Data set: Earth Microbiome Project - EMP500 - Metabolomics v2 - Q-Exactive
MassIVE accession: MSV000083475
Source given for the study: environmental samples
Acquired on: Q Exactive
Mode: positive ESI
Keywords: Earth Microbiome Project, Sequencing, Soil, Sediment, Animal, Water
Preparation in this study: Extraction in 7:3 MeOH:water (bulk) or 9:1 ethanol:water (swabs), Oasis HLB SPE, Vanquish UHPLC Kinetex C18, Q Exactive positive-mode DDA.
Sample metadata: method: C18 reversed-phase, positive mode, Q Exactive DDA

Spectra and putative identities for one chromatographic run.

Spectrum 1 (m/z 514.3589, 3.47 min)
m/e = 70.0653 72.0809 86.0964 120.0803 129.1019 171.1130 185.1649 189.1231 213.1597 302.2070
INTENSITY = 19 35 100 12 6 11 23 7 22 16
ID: Ion C25H48N5O6+, likely [M+H]+ of C25H47N5O6; structure open.
Annotated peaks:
  70.0653 C4H8N+
  72.0809 C4H10N+
  86.0964 C5H12N+
  120.0803 C8H10N+
  129.1019 C6H13N2O+
  171.1130 C8H15N2O2+
  185.1649 C10H21N2O+
  189.1231 C8H17N2O3+
  213.1597 C11H21N2O2+
  302.2070 C14H28N3O4+

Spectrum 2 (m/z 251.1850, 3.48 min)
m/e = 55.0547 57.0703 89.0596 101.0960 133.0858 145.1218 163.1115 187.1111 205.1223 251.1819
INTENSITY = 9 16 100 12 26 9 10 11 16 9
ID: [M+H]+ of C12H26O5. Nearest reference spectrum Tetraethyleneglycol monobutyl ether, CCCCOCCOCCOCCOCCO; the fit is partial, so an isomer is as likely.
Annotated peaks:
  55.0547 C4H7+
  57.0703 C4H9+
  89.0596 C4H9O2+
  101.0960 C6H13O+
  133.0858 C6H13O3+
  145.1218 C8H17O2+

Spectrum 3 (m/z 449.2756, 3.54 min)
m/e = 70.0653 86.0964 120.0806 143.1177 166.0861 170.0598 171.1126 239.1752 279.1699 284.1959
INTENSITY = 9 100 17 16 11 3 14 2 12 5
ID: Ion C23H37N4O5+, likely [M+H]+ of C23H36N4O5; structure open. Likely class: Polypeptides.
Annotated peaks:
  70.0653 C4H8N+
  86.0964 C5H12N+
  120.0806 C8H10N+
  143.1177 C7H15N2O+
  166.0861 C9H12NO2+
  171.1126 C8H15N2O2+
  279.1699 C15H23N2O3+
  284.1959 C14H26N3O3+

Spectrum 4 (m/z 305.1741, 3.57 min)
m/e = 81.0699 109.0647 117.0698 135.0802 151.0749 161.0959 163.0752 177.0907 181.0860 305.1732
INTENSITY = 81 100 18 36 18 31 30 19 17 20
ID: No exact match. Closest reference: 7-Keto-dehydroepiandrosterone, CC12CCC3C(C(=O)C=C4CC(O)CCC43C)C1CCC2=O ([M+H]+ 303.1955), shifted by +1.9793 (+O -CH2). (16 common, 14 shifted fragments) Likely C18H24O4, observed as [M+H]+. The scaffold is a hypothesis.
Annotated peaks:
  81.0699 C6H9+
  109.0647 C7H9O+
  117.0698 C9H9+
  135.0802 C9H11O+
  151.0749 C9H11O2+
  161.0959 C11H13O+
  177.0907 C11H13O2+
  305.1732 precursor

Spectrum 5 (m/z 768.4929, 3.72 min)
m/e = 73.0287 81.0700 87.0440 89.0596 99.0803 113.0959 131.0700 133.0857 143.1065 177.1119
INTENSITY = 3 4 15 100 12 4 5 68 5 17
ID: Ion C34H74NO17+, likely [M+NH4]+ of C34H70O17; structure open. Likely class: Organooxygen compounds.
Annotated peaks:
  81.0700 C6H9+
  87.0440 C4H7O2+
  89.0596 C4H9O2+
  99.0803 C6H11O+
  113.0959 C7H13O+
  131.0700 C6H11O3+
  133.0857 C6H13O3+
  143.1065 C8H15O2+
  177.1119 C8H17O4+
Chance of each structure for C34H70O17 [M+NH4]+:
  0.07 CCC(CO)(COCCOCCOCCOCCOCCOCCOCCO)COCCOCCOCCOCCOCCOCCOCCO (in silico)
  0.04 CCC(COCCOCCOCCOCCO)(COCCOCCOCCOCCOCCO)COCCOCCOCCOCCOCCO (in silico)
  0.89 other

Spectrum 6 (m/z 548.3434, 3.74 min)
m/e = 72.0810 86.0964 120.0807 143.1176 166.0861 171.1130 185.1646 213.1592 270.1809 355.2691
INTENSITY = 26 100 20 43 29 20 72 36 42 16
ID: Ion C28H46N5O6+, likely [M+H]+ of C28H45N5O6; structure open. Likely class: Polypeptides.
Annotated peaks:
  72.0810 C4H10N+
  86.0964 C5H12N+
  120.0807 C8H10N+
  143.1176 C7H15N2O+
  166.0861 C9H12NO2+
  171.1130 C8H15N2O2+
  185.1646 C10H21N2O+
  213.1592 C11H21N2O2+
  270.1809 C13H24N3O3+
  355.2691 C18H35N4O3+

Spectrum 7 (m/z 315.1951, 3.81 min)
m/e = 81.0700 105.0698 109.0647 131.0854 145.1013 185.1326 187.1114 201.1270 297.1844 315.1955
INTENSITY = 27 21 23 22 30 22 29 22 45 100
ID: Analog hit: FA 20:5;O | [M+H-H2O]+ | delta +13.9793 | +O -H2. 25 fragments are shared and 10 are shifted. That gives C20H27O3+. Most simply CH2 oxidized to a carbonyl, position undetermined. Treat the relationship as a lead only.
Annotated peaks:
  81.0700 C6H9+
  105.0698 C8H9+
  109.0647 C7H9O+
  131.0854 C10H11+
  145.1013 C11H13+
  185.1326 C14H17+
  187.1114 C13H15O+
  201.1270 C14H17O+
  297.1844 C20H25O2+
  315.1955 precursor

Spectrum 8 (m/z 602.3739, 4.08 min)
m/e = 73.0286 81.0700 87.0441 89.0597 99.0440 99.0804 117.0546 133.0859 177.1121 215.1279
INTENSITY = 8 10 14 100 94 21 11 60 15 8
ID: Ion C27H56NO13+, likely [M+NH4]+ of C27H52O13; structure open.
Annotated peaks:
  73.0286 C3H5O2+
  81.0700 C6H9+
  87.0441 C4H7O2+
  89.0597 C4H9O2+
  99.0440 C5H7O2+
  99.0804 C6H11O+
  117.0546 C5H9O3+
  133.0859 C6H13O3+
  177.1121 C8H17O4+
  215.1279 C11H19O4+

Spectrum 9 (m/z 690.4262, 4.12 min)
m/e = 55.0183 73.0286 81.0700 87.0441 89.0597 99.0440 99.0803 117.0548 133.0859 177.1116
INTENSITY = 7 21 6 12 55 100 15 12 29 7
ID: Ion C31H64NO15+, likely [M+NH4]+ of C31H60O15; structure open. Likely class: Organooxygen compounds.
Annotated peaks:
  55.0183 C3H3O+
  73.0286 C3H5O2+
  81.0700 C6H9+
  87.0441 C4H7O2+
  89.0597 C4H9O2+
  99.0440 C5H7O2+
  99.0803 C6H11O+
  117.0548 C5H9O3+
  133.0859 C6H13O3+
  177.1116 C8H17O4+
Chance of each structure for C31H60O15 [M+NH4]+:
  0.19 C#CCOCCOCCOCCOCCOCCOCCOCCOCCOCCOCCOCCOCCOCCOCCO
  0.06 C=CC(=O)OCCOCCOCCOCCOCCOCCOCCOCCOCCOCCOCCOCCOCCOCC
  0.75 other

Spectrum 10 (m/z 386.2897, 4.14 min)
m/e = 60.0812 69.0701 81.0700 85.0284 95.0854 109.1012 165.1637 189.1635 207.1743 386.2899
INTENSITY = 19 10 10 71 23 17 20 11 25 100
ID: CAR 14:1;O, C21H39NO5, [M+H]+; acylcarnitine by its class-specific fragments.
Annotated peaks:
  60.0812 C3H10N+
  69.0701 C5H9+
  81.0700 C6H9+
  85.0284 C4H5O2+
  95.0854 C7H11+
  109.1012 C8H13+
  165.1637 C12H21+
  189.1635 C14H21+
  207.1743 C14H23O+
  386.2899 precursor

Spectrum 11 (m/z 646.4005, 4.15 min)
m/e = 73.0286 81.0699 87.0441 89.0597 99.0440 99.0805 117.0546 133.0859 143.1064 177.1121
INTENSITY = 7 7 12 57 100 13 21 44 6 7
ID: Ion C29H60NO14+, likely [M+NH4]+ of C29H56O14; structure open. Likely class: Carboxylic acids and derivatives.
Annotated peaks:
  73.0286 C3H5O2+
  81.0699 C6H9+
  87.0441 C4H7O2+
  89.0597 C4H9O2+
  99.0440 C5H7O2+
  99.0805 C6H11O+
  117.0546 C5H9O3+
  133.0859 C6H13O3+
  143.1064 C8H15O2+
  177.1121 C8H17O4+
Chance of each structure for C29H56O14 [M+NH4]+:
  0.21 C#CCOCCOCCOCCOCCOCCOCCOCCOCCOCCOCCOCCOCCOCCO
  0.79 other

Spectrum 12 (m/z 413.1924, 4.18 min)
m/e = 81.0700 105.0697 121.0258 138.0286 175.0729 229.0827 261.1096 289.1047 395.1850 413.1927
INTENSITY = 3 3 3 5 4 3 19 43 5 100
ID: Ion C22H30NaO6+, likely [M+Na]+ of C22H30O6; structure open.
Annotated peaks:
  81.0700 C6H9+
  105.0697 C8H9+
  121.0258 C5H6NaO2+
  175.0729 C9H12NaO2+
  229.0827 C12H14NaO3+
  261.1096 C13H18NaO4+
  289.1047 C14H18NaO5+
  413.1927 precursor
Chance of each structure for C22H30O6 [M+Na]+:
  0.23 Neoquassin, COC1=CC(C)C2CC3OC(O)CC4C(C)=C(OC)C(=O)C(C2(C)C1=O)C34C
  0.77 other

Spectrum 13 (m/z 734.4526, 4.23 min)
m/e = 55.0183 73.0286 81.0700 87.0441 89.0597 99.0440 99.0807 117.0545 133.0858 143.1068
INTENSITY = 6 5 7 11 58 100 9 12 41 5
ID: Ion C33H68NO16+, likely [M+NH4]+ of C33H64O16; structure open.
Annotated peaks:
  55.0183 C3H3O+
  73.0286 C3H5O2+
  81.0700 C6H9+
  87.0441 C4H7O2+
  89.0597 C4H9O2+
  99.0440 C5H7O2+
  99.0807 C6H11O+
  117.0545 C5H9O3+
  133.0858 C6H13O3+
  143.1068 C8H15O2+

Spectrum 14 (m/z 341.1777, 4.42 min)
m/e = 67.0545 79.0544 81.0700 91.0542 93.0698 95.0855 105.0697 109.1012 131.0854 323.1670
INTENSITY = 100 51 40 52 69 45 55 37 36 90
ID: Ion formula probably C18H29O4S+.
Annotated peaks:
  67.0545 C5H7+
  79.0544 C6H7+
  81.0700 C6H9+
  91.0542 C7H7+
  93.0698 C7H9+
  95.0855 C7H11+
  105.0697 C8H9+
  109.1012 C8H13+
  131.0854 C10H11+
  323.1670 C18H27O3S+

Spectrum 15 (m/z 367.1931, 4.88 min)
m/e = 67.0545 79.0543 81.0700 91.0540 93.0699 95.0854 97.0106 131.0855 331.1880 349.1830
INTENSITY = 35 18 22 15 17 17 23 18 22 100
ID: Ion formula C20H31O4S+; adduct and structure open.
Annotated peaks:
  67.0545 C5H7+
  79.0543 C6H7+
  81.0700 C6H9+
  91.0540 C7H7+
  93.0699 C7H9+
  95.0854 C7H11+
  97.0106 C5H5S+
  131.0855 C10H11+
  349.1830 C20H29O3S+

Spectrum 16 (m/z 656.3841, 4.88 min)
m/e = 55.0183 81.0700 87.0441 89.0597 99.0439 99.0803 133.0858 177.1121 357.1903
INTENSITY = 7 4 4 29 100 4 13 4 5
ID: Ion C30H58NO14+, likely [M+NH4]+ of C30H54O14; structure open. Likely class: Carboxylic acids and derivatives.
Annotated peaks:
  55.0183 C3H3O+
  87.0441 C4H7O2+
  89.0597 C4H9O2+
  99.0439 C5H7O2+
  99.0803 C6H11O+
  133.0858 C6H13O3+
  177.1121 C8H17O4+
  357.1903 C18H29O7+

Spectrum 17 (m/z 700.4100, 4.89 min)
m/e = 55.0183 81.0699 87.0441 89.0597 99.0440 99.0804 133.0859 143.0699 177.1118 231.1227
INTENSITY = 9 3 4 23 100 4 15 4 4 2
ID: Ion C32H62NO15+, likely [M+NH4]+ of C32H58O15; structure open.
Annotated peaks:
  55.0183 C3H3O+
  87.0441 C4H7O2+
  89.0597 C4H9O2+
  99.0440 C5H7O2+
  99.0804 C6H11O+
  133.0859 C6H13O3+

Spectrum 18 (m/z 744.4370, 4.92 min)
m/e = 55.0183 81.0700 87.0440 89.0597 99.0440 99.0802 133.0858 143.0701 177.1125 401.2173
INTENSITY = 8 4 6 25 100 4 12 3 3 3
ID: Ion C34H66NO16+, likely [M+NH4]+ of C34H62O16; structure open.
Annotated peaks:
  55.0183 C3H3O+
  87.0440 C4H7O2+
  89.0597 C4H9O2+
  99.0440 C5H7O2+
  99.0802 C6H11O+
  133.0858 C6H13O3+

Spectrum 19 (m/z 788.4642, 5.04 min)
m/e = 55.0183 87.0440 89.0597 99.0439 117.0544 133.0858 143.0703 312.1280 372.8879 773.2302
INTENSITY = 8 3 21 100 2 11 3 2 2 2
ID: Ion C36H70NO17+, likely [M+NH4]+ of C36H66O17; structure open.
Annotated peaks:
  55.0183 C3H3O+
  89.0597 C4H9O2+
  99.0439 C5H7O2+
  133.0858 C6H13O3+

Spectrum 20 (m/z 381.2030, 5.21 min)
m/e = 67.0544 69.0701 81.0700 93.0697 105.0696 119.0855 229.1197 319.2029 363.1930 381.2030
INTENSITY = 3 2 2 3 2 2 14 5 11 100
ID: Ion C22H30NaO4+, likely [M+Na]+ of C22H30O4; structure open.
Annotated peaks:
  67.0544 C5H7+
  69.0701 C5H9+
  81.0700 C6H9+
  93.0697 C7H9+
  105.0696 C8H9+
  119.0855 C9H11+
  229.1197 C13H18NaO2+
  319.2029 C21H28NaO+
  363.1930 C22H28NaO3+
  381.2030 precursor
Chance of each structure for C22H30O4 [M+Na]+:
  0.44 Canrenoic acid, CC12CCC(=O)C=C1C=CC1C2CCC2(C)C1CCC2(O)CCC(=O)O
  0.08 13-epi-13-J4-NeuroP, CCC1C(=O)C=CC1C=CC(O)CC=CCC=CCC=CCCC(=O)O
  0.06 Indoxamycin C, CC=C(C)C1OC2C(CO)=CC(C)(C=CC(=O)O)C3C(C)=CC1(C)C23C
  0.05 13-epi-13-A4-NeuroP, CCC1C=CC(=O)C1C=CC(O)CC=CCC=CCC=CCCC(=O)O
  0.37 other
